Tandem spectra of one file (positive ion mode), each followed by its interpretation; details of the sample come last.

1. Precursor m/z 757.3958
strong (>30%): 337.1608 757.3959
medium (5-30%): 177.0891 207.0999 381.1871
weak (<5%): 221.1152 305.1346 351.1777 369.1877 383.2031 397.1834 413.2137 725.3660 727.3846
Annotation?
No annotation. Retention 6.4 min.

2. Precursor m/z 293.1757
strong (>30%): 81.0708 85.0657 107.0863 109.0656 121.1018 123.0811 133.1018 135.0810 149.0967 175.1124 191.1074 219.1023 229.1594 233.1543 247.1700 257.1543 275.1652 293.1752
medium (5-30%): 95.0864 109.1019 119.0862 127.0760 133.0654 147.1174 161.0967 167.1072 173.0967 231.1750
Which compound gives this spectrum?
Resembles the [M+H]+ spectrum of parthenolide (C=C1C(=O)OC2C1CCC(C)=CCCC1(C)OC21, m/z 249.1485); the precursor differs by +C2H4O. Likely C17H24O4, observed as [M+H]+. Treat the relationship as a lead only. Retention 6.6 min.
Assigned peaks: 293.1752 = C17H25O4+ precursor | 275.1652 = C17H23O3+ loss of H2O | 257.1543 = C17H21O2+ loss of 2 H2O | 247.1700 = C16H23O2+ loss of CH2O2 | 233.1543 = C15H21O2+ loss of C2H4O2 | 231.1750 = C16H23O+ loss of CH2O3 | 229.1594 = C16H21O+ loss of CH2O2 + H2O | 219.1023 = C13H15O3+ loss of C4H10O | 191.1074 = C12H15O2+ | 175.1124 = C12H15O+ | 173.0967 = C12H13O+ | 167.1072 = C10H15O2+ | 161.0967 = C11H13O+ | 149.0967 = C10H13O+ | 147.1174 = C11H15+ | 135.0810 = C9H11O+ | 133.1018 = C10H13+ | 133.0654 = C9H9O+ | 123.0811 = C8H11O+ | 121.1018 = C9H13+ | 119.0862 = C9H11+ | 109.1019 = C8H13+ | 109.0656 = C7H9O+ | 107.0863 = C8H11+ | 95.0864 = C7H11+ | 81.0708 = C6H9+

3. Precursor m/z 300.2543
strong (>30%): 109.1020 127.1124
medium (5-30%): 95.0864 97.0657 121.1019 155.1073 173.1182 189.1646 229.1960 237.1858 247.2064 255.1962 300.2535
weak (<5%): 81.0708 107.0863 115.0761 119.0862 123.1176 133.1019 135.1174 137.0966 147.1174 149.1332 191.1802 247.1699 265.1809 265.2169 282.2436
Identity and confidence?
Composition C17H34NO3+; not identified further. Retention 6.5 min.
Assigned peaks: 300.2535 = C17H34NO3+ precursor | 282.2436 = C17H32NO2+ loss of H2O | 265.2169 = C17H29O2+ loss of H2O + NH3 | 255.1962 = C15H27O3+ loss of C2H7N | 247.2064 = C17H27O+ loss of 2 H2O + NH3 | 237.1858 = C15H25O2+ loss of C2H9NO | 229.1960 = C17H25+ loss of H9NO3 | 189.1646 = C14H21+ | 173.1182 = C9H17O3+ | 155.1073 = C9H15O2+ | 149.1332 = C11H17+ | 133.1019 = C10H13+ | 127.1124 = C8H15O+ | 121.1019 = C9H13+ | 109.1020 = C8H13+ | 97.0657 = C6H9O+ | 95.0864 = C7H11+

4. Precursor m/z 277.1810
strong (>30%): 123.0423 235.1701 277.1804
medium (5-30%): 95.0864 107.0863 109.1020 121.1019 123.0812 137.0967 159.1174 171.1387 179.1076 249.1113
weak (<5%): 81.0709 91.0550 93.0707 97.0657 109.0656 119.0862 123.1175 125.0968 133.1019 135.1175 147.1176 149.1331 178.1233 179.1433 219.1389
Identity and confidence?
Composition C17H25O3+; not identified further. Retention 6.3 min.
Assigned peaks: 277.1804 = C17H25O3+ precursor | 235.1701 = C15H23O2+ loss of C2H2O | 219.1389 = C14H19O2+ loss of C3H6O | 179.1433 = C12H19O+ loss of C5H6O2 | 179.1076 = C11H15O2+ loss of C6H10O | 171.1387 = C10H19O2+ | 159.1174 = C12H15+ | 149.1331 = C11H17+ | 147.1176 = C11H15+ | 137.0967 = C9H13O+ | 135.1175 = C10H15+ | 133.1019 = C10H13+ | 125.0968 = C8H13O+ | 123.1175 = C9H15+ | 123.0812 = C8H11O+ | 121.1019 = C9H13+ | 119.0862 = C9H11+ | 109.1020 = C8H13+ | 109.0656 = C7H9O+ | 107.0863 = C8H11+ | 97.0657 = C6H9O+ | 95.0864 = C7H11+ | 93.0707 = C7H9+ | 91.0550 = C7H7+ | 81.0709 = C6H9+

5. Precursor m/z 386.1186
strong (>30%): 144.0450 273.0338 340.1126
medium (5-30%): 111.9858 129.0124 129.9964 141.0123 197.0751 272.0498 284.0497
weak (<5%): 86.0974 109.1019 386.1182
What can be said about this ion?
C19H20N3O4S+; most likely C19H19N3O4S as [M+H]+. No structure assigned. Retention 6.5 min.
Ranked candidates for C19H19N3O4S [M+H]+: CC(C)CC(NC(=O)c1csc(C(=O)c2c[nH]c3ccccc23)n1)C(=O)O (in silico), p=0.19 | CCC(C)C(NC(=O)c1csc(C(=O)c2c[nH]c3ccccc23)n1)C(=O)O (in silico), p=0.05 | other, p=0.76
Assigned peaks: 386.1182 = C19H20N3O4S+ precursor | 340.1126 = C18H18N3O2S+ loss of CH2O2 | 284.0497 = C14H10N3O2S+ | 273.0338 = C13H9N2O3S+ | 272.0498 = C13H10N3O2S+ | 197.0751 = C9H13N2OS+ | 144.0450 = C9H6NO+ | 141.0123 = C5H5N2OS+ | 129.9964 = C4H4NO2S+ | 129.0124 = C4H5N2OS+ | 111.9858 = C4H2NOS+

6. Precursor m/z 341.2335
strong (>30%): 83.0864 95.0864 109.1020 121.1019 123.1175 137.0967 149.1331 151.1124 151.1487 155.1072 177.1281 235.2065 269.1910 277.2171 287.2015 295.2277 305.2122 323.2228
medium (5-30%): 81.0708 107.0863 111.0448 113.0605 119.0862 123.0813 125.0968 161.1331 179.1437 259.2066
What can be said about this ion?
Composition C19H33O5+; not identified further. Retention 6.5 min.
Assigned peaks: 323.2228 = C19H31O4+ loss of H2O | 305.2122 = C19H29O3+ loss of 2 H2O | 295.2277 = C18H31O3+ loss of CH2O2 | 287.2015 = C19H27O2+ loss of 3 H2O | 277.2171 = C18H29O2+ loss of CH2O2 + H2O | 269.1910 = C19H25O+ loss of H8O4 | 259.2066 = C18H27O+ loss of CH6O4 | 235.2065 = C16H27O+ | 179.1437 = C12H19O+ | 177.1281 = C12H17O+ | 161.1331 = C12H17+ | 155.1072 = C9H15O2+ | 151.1487 = C11H19+ | 151.1124 = C10H15O+ | 149.1331 = C11H17+ | 137.0967 = C9H13O+ | 125.0968 = C8H13O+ | 123.1175 = C9H15+ | 123.0813 = C8H11O+ | 121.1019 = C9H13+ | 119.0862 = C9H11+ | 113.0605 = C6H9O2+ | 111.0448 = C6H7O2+ | 109.1020 = C8H13+ | 107.0863 = C8H11+ | 95.0864 = C7H11+ | 83.0864 = C6H11+ | 81.0708 = C6H9+

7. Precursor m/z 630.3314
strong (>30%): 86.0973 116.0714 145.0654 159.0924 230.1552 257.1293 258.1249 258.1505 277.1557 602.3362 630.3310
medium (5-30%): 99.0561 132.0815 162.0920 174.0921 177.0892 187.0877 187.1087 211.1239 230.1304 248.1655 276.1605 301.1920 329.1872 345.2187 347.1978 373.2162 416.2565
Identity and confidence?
C35H44N5O6+; most likely C35H43N5O6 as [M+H]+. No structure assigned. Retention 6.4 min.
Assigned peaks: 630.3310 = C35H44N5O6+ precursor | 602.3362 = C34H44N5O5+ loss of CO | 416.2565 = C23H34N3O4+ | 373.2162 = C24H27N3O+• | 347.1978 = C19H27N2O4+ | 345.2187 = C20H29N2O3+ | 329.1872 = C19H25N2O3+ | 301.1920 = C18H25N2O2+ | 277.1557 = C15H21N2O3+ | 276.1605 = C16H22NO3+ | 258.1505 = C16H20NO2+ | 258.1249 = C14H16N3O2+ | 257.1293 = C15H17N2O2+ | 248.1655 = C15H22NO2+ | 230.1552 = C15H20NO+ | 230.1304 = C13H16N3O+ | 211.1239 = C14H15N2+ | 187.1087 = C8H15N2O3+ | 187.0877 = C11H11N2O+ | 174.0921 = C11H12NO+ | 162.0920 = C10H12NO+ | 159.0924 = C10H11N2+ | 145.0654 = C10H9O+ | 132.0815 = C9H10N+ | 116.0714 = C5H10NO2+ | 99.0561 = C4H7N2O+ | 86.0973 = C5H12N+

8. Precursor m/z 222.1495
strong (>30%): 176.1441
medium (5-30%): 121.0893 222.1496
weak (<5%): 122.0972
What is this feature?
Composition C13H20NO2+; not identified further. Retention 6.4 min.
Assigned peaks: 222.1496 = C13H20NO2+ precursor | 176.1441 = C12H18N+ loss of CH2O2 | 121.0893 = C8H11N+•

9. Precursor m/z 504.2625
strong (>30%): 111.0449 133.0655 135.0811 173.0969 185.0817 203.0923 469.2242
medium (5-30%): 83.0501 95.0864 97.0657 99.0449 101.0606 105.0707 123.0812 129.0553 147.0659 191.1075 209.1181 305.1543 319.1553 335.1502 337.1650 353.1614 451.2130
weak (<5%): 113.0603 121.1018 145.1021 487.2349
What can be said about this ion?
C27H38NO8+; most likely C27H34O8 as [M+NH4]+. No structure assigned. Retention 6.4 min.
Ranked candidates for C27H34O8 [M+NH4]+: CC(C)(c1ccc(OCC(O)COC(=O)CCCCC(=O)O)cc1)c1ccc(OCC2CO2)cc1 (in silico), p=0.18 | other, p=0.82
Assigned peaks: 487.2349 = C27H35O8+ loss of NH3 | 469.2242 = C27H33O7+ loss of H2O + NH3 | 451.2130 = C27H31O6+ loss of 2 H2O + NH3 | 353.1614 = C18H25O7+ | 337.1650 = C18H25O6+ | 335.1502 = C18H23O6+ | 319.1553 = C18H23O5+ | 209.1181 = C12H17O3+ | 203.0923 = C9H15O5+ | 191.1075 = C12H15O2+ | 185.0817 = C9H13O4+ | 173.0969 = C12H13O+ | 147.0659 = C6H11O4+ | 135.0811 = C9H11O+ | 133.0655 = C9H9O+ | 129.0553 = C6H9O3+ | 123.0812 = C8H11O+ | 111.0449 = C6H7O2+ | 105.0707 = C8H9+ | 101.0606 = C5H9O2+ | 99.0449 = C5H7O2+ | 97.0657 = C6H9O+ | 95.0864 = C7H11+ | 83.0501 = C5H7O+

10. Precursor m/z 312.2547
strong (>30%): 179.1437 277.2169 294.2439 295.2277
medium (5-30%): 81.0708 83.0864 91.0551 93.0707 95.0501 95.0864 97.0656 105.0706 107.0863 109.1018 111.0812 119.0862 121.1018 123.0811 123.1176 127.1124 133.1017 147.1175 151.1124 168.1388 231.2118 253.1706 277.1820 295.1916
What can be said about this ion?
Composition C18H34NO3+; not identified further. Retention 6.4 min.
Assigned peaks: 295.2277 = C18H31O3+ loss of NH3 | 294.2439 = C18H32NO2+ loss of H2O | 277.2169 = C18H29O2+ loss of H2O + NH3 | 231.2118 = C17H27+ loss of CH7NO3 | 179.1437 = C12H19O+ | 168.1388 = C10H18NO+ | 151.1124 = C10H15O+ | 147.1175 = C11H15+ | 133.1017 = C10H13+ | 127.1124 = C8H15O+ | 123.1176 = C9H15+ | 123.0811 = C8H11O+ | 121.1018 = C9H13+ | 119.0862 = C9H11+ | 111.0812 = C7H11O+ | 109.1018 = C8H13+ | 107.0863 = C8H11+ | 105.0706 = C8H9+ | 97.0656 = C6H9O+ | 95.0864 = C7H11+ | 95.0501 = C6H7O+ | 93.0707 = C7H9+ | 91.0551 = C7H7+ | 83.0864 = C6H11+ | 81.0708 = C6H9+

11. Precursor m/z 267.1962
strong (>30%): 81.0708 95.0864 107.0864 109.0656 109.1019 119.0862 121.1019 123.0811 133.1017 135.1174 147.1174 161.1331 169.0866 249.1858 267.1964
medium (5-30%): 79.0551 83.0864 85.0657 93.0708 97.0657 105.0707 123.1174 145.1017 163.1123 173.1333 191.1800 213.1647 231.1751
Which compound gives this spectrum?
C16H27O3+; most likely C16H26O3 as [M+H]+. No structure assigned. Retention 6.4 min.
Ranked candidates for C16H26O3 [M+H]+: 9-(5-propylfuran-2-yl)nonanoic acid, CCCc1ccc(CCCCCCCCC(=O)O)o1, p=0.24 | 5-Butyl-2-furanoctanoic acid, CCCCc1ccc(CCCCCCCC(=O)O)o1, p=0.13 | other, p=0.63
Assigned peaks: 267.1964 = C16H27O3+ precursor | 249.1858 = C16H25O2+ loss of H2O | 231.1751 = C16H23O+ loss of 2 H2O | 213.1647 = C16H21+ loss of 3 H2O | 191.1800 = C14H23+ loss of C2H4O3 | 173.1333 = C13H17+ loss of C3H10O3 | 169.0866 = C9H13O3+ loss of C7H14 | 163.1123 = C11H15O+ | 161.1331 = C12H17+ | 147.1174 = C11H15+ | 145.1017 = C11H13+ | 135.1174 = C10H15+ | 133.1017 = C10H13+ | 123.1174 = C9H15+ | 123.0811 = C8H11O+ | 121.1019 = C9H13+ | 119.0862 = C9H11+ | 109.1019 = C8H13+ | 109.0656 = C7H9O+ | 107.0864 = C8H11+ | 105.0707 = C8H9+ | 97.0657 = C6H9O+ | 95.0864 = C7H11+ | 93.0708 = C7H9+ | 85.0657 = C5H9O+ | 83.0864 = C6H11+ | 81.0708 = C6H9+ | 79.0551 = C6H7+

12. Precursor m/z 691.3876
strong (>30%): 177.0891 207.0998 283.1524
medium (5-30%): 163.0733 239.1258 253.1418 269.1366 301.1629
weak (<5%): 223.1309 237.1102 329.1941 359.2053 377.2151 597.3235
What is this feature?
Unassigned. Retention 6.5 min.

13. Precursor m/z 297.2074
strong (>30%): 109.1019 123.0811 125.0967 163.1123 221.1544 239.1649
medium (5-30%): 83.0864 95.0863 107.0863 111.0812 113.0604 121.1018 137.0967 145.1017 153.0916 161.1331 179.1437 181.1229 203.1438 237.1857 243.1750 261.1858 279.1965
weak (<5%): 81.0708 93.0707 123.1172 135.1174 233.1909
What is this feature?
Tentative composition C17H29O4+. Retention 6.5 min.
Assigned peaks: 279.1965 = C17H27O3+ loss of H2O | 261.1858 = C17H25O2+ loss of 2 H2O | 243.1750 = C17H23O+ loss of 3 H2O | 239.1649 = C14H23O3+ loss of C3H6O | 237.1857 = C15H25O2+ loss of C2H4O2 | 233.1909 = C16H25O+ loss of CH2O2 + H2O | 221.1544 = C14H21O2+ loss of C3H8O2 | 203.1438 = C14H19O+ loss of C3H10O3 | 181.1229 = C11H17O2+ | 179.1437 = C12H19O+ | 163.1123 = C11H15O+ | 161.1331 = C12H17+ | 153.0916 = C9H13O2+ | 145.1017 = C11H13+ | 137.0967 = C9H13O+ | 135.1174 = C10H15+ | 125.0967 = C8H13O+ | 123.1172 = C9H15+ | 123.0811 = C8H11O+ | 121.1018 = C9H13+ | 113.0604 = C6H9O2+ | 111.0812 = C7H11O+ | 109.1019 = C8H13+ | 107.0863 = C8H11+ | 95.0863 = C7H11+ | 93.0707 = C7H9+ | 83.0864 = C6H11+ | 81.0708 = C6H9+

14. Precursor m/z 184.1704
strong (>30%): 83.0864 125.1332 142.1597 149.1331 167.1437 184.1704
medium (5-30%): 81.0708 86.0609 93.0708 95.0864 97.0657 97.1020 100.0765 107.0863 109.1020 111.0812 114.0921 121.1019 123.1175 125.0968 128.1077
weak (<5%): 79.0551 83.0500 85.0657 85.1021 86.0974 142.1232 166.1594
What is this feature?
Composition C11H22NO+; not identified further. Retention 6.3 min.
Ranked candidates for C11H23NO2 [M+H-H2O]+: 3-hydroxyundecanamide, CCCCCCCCC(O)CC(N)=O, p=0.05 | other, p=0.95
Assigned peaks: 184.1704 = C11H22NO+ precursor | 167.1437 = C11H19O+ loss of NH3 | 149.1331 = C11H17+ loss of H2O + NH3 | 142.1597 = C9H20N+ loss of C2H2O | 128.1077 = C7H14NO+ loss of C4H8 | 125.1332 = C9H17+ loss of C2H5NO | 125.0968 = C8H13O+ loss of C3H9N | 123.1175 = C9H15+ loss of C2H7NO | 121.1019 = C9H13+ loss of C2H9NO | 114.0921 = C6H12NO+ loss of C5H10 | 111.0812 = C7H11O+ loss of C4H11N | 109.1020 = C8H13+ loss of C3H9NO | 107.0863 = C8H11+ loss of C3H11NO | 100.0765 = C5H10NO+ loss of C6H12 | 97.1020 = C7H13+ loss of C4H9NO | 97.0657 = C6H9O+ loss of C5H13N | 95.0864 = C7H11+ loss of C4H11NO | 93.0708 = C7H9+ loss of C4H13NO | 86.0609 = C4H8NO+ loss of C7H14 | 85.1021 = C6H13+ loss of C5H9NO | 83.0864 = C6H11+ | 81.0708 = C6H9+

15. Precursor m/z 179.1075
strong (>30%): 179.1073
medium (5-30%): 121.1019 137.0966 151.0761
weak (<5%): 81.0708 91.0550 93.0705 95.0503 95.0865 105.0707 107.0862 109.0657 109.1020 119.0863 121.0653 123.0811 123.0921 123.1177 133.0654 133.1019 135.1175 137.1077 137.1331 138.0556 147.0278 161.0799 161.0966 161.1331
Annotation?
Composition C11H15O2+; not identified further. Retention 6.4 min.
Assigned peaks: 179.1073 = C11H15O2+ precursor | 161.0966 = C11H13O+ loss of H2O | 151.0761 = C9H11O2+ loss of C2H4 | 137.0966 = C9H13O+ loss of C2H2O | 133.1019 = C10H13+ loss of CH2O2 | 133.0654 = C9H9O+ loss of C2H6O | 123.1177 = C9H15+ loss of C2O2 | 123.0811 = C8H11O+ loss of C3H4O | 121.1019 = C9H13+ loss of C2H2O2 | 121.0653 = C8H9O+ loss of C3H6O | 119.0863 = C9H11+ loss of C2H4O2 | 109.1020 = C8H13+ loss of C3H2O2 | 109.0657 = C7H9O+ loss of C4H6O | 105.0707 = C8H9+ loss of C3H6O2 | 95.0865 = C7H11+ loss of C4H4O2 | 95.0503 = C6H7O+ loss of C5H8O | 93.0705 = C7H9+ loss of C4H6O2 | 81.0708 = C6H9+ loss of C5H6O2

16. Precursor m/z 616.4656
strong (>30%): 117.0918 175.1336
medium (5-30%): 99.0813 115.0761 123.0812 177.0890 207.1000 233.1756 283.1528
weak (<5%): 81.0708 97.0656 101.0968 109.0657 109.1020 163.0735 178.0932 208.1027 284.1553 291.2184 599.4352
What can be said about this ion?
PPG (10), CC(O)COC(C)COC(C)COC(C)COC(C)COC(C)COC(C)COC(C)COC(C)COC(C)CO or a close isomer (C30H62O11, [M+NH4]+). Retention 6.3 min.
Ranked candidates for C30H62O11 [M+NH4]+: PPG (10), CC(O)COC(C)COC(C)COC(C)COC(C)COC(C)COC(C)COC(C)COC(C)COC(C)CO, p=0.46 | CC(O)COC(C)COC(C)COC(C)COC(C)COCC(C)OCC(C)OCC(C)OCC(C)OCC(C)O, p=0.10 | other, p=0.44
Assigned peaks: 233.1756 = C12H25O4+ | 175.1336 = C9H19O3+ | 123.0812 = C8H11O+ | 117.0918 = C6H13O2+ | 115.0761 = C6H11O2+ | 99.0813 = C6H11O+ | 97.0656 = C6H9O+

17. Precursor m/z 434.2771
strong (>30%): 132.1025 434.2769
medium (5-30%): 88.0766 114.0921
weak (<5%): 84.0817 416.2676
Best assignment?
Ion C21H40NO8+; neutral C21H39NO8, RDBE 3; structure open. Retention 6.4 min.
Assigned peaks: 434.2769 = C21H40NO8+ precursor | 132.1025 = C6H14NO2+ | 114.0921 = C6H12NO+ | 88.0766 = C4H10NO+

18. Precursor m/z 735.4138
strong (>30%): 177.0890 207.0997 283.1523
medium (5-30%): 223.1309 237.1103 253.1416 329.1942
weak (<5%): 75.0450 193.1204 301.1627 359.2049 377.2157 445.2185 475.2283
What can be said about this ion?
Unknown. Retention 6.4 min.

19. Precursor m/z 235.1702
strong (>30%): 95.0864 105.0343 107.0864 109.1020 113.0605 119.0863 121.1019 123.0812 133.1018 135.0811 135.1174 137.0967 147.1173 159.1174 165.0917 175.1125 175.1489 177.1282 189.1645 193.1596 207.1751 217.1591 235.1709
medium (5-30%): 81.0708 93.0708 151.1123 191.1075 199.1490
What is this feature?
The ion is best explained as C15H23O2+. Retention 6.3 min.
Assigned peaks: 235.1709 = C15H23O2+ precursor | 217.1591 = C15H21O+ loss of H2O | 207.1751 = C14H23O+ loss of CO | 199.1490 = C15H19+ loss of 2 H2O | 193.1596 = C13H21O+ loss of C2H2O | 191.1075 = C12H15O2+ loss of C3H8 | 189.1645 = C14H21+ loss of CH2O2 | 177.1282 = C12H17O+ loss of C3H6O | 175.1489 = C13H19+ loss of C2H4O2 | 175.1125 = C12H15O+ loss of C3H8O | 165.0917 = C10H13O2+ loss of C5H10 | 159.1174 = C12H15+ loss of C3H8O2 | 151.1123 = C10H15O+ loss of C5H8O | 147.1173 = C11H15+ loss of C4H8O2 | 137.0967 = C9H13O+ loss of C6H10O | 135.1174 = C10H15+ | 135.0811 = C9H11O+ | 133.1018 = C10H13+ | 123.0812 = C8H11O+ | 121.1019 = C9H13+ | 119.0863 = C9H11+ | 113.0605 = C6H9O2+ | 109.1020 = C8H13+ | 107.0864 = C8H11+ | 105.0343 = C7H5O+ | 95.0864 = C7H11+ | 93.0708 = C7H9+ | 81.0708 = C6H9+

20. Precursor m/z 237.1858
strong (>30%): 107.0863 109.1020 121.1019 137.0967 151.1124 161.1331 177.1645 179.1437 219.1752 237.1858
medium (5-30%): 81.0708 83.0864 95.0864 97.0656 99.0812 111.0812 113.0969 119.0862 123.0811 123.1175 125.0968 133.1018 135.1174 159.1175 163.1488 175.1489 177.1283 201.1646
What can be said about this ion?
Composition C15H25O2+; not identified further. Retention 6.4 min.
Assigned peaks: 237.1858 = C15H25O2+ precursor | 219.1752 = C15H23O+ loss of H2O | 201.1646 = C15H21+ loss of 2 H2O | 179.1437 = C12H19O+ loss of C3H6O | 177.1645 = C13H21+ loss of C2H4O2 | 177.1283 = C12H17O+ loss of C3H8O | 175.1489 = C13H19+ loss of C2H6O2 | 163.1488 = C12H19+ loss of C3H6O2 | 161.1331 = C12H17+ loss of C3H8O2 | 159.1175 = C12H15+ loss of C3H10O2 | 151.1124 = C10H15O+ loss of C5H10O | 137.0967 = C9H13O+ | 135.1174 = C10H15+ | 133.1018 = C10H13+ | 125.0968 = C8H13O+ | 123.1175 = C9H15+ | 123.0811 = C8H11O+ | 121.1019 = C9H13+ | 119.0862 = C9H11+ | 113.0969 = C7H13O+ | 111.0812 = C7H11O+ | 109.1020 = C8H13+ | 107.0863 = C8H11+ | 99.0812 = C6H11O+ | 97.0656 = C6H9O+ | 95.0864 = C7H11+ | 83.0864 = C6H11+ | 81.0708 = C6H9+

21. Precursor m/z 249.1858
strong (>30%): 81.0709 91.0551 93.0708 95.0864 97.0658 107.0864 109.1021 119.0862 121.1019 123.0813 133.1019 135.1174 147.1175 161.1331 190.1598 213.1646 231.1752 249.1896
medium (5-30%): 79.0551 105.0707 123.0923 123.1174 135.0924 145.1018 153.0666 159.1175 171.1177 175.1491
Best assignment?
Composition C16H25O2+; not identified further. Retention 6.4 min.
Assigned peaks: 231.1752 = C16H23O+ loss of H2O | 213.1646 = C16H21+ loss of 2 H2O | 175.1491 = C13H19+ loss of C3H6O2 | 171.1177 = C13H15+ loss of C3H10O2 | 161.1331 = C12H17+ loss of C4H8O2 | 159.1175 = C12H15+ loss of C4H10O2 | 147.1175 = C11H15+ | 145.1018 = C11H13+ | 135.1174 = C10H15+ | 133.1019 = C10H13+ | 123.1174 = C9H15+ | 123.0813 = C8H11O+ | 121.1019 = C9H13+ | 119.0862 = C9H11+ | 109.1021 = C8H13+ | 107.0864 = C8H11+ | 105.0707 = C8H9+ | 97.0658 = C6H9O+ | 95.0864 = C7H11+ | 93.0708 = C7H9+ | 91.0551 = C7H7+ | 81.0709 = C6H9+ | 79.0551 = C6H7+

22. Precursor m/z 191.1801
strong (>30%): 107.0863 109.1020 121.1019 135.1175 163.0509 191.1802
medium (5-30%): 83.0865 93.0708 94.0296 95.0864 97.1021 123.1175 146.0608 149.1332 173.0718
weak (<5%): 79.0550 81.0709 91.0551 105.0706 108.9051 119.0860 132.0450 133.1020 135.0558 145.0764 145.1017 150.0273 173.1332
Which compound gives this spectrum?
Composition C14H23+; not identified further. Retention 6.5 min.
Assigned peaks: 191.1802 = C14H23+ precursor | 149.1332 = C11H17+ loss of C3H6 | 135.1175 = C10H15+ loss of C4H8 | 123.1175 = C9H15+ loss of C5H8 | 121.1019 = C9H13+ loss of C5H10 | 109.1020 = C8H13+ loss of C6H10 | 107.0863 = C8H11+ loss of C6H12 | 105.0706 = C8H9+ loss of C6H14 | 97.1021 = C7H13+ loss of C7H10 | 95.0864 = C7H11+ loss of C7H12 | 93.0708 = C7H9+ loss of C7H14 | 83.0865 = C6H11+ | 81.0709 = C6H9+

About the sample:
The study covers: Epicoccum, Bacillus
Instrument: Q Exactive
Preparation in this study: Crude extracts of 1 L cultures grown for 1 week; analysed on a Q Exactive mass spectrometer.
Time: 1 week
Material: crude extract of culture
Project: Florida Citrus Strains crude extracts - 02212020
Tags: citrus
